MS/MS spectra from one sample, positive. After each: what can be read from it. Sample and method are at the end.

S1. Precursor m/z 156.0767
strong (>30%): 110.072 [C5H8N3+ histidine immonium]
medium (5-30%): 72.082 95.061 [C5H7N2+] 156.077 [precursor]
weak (<5%): 57.071 74.097 83.061 [C4H7N2+ (*Cc1cnc[nH]1)]
Best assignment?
Level 2: histidine | C6H9N3O2 | [M+H]+ | C(=O)(O)C(N)Cc1cnc[nH]1.

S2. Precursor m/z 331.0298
strong (>30%): 81.034 [C5H5O+] 200.993 [C5H7NaO5P+]
medium (5-30%): 86.097 [C5H12N+] 121.026 [C5H6NaO2+] 126.128 135.017 [C4H4N2NaO2+] 219.003 [C5H9NaO6P+] 303.186 331.031 [precursor]
weak (<5%): 72.082 [C4H10N+]
Best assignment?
Neutral formula C9H13N2O8P ([M+Na]+); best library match Deoxyuridine-monophosphate, SMILES O=c1ccn(C2CC(O)C(COP(=O)(O)O)O2)c(=O)[nH]1.

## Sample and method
MS platform: Q Exactive
Preparation in this study: Chemical standards in a 96-well plate, analysed by LC-MS/MS on a Q Exactive, positive mode (p).
Run details: run type: standard; method: Q Exactive, positive mode, LC-MS/MS
Study: MSMS-Chooser - GNPS00006
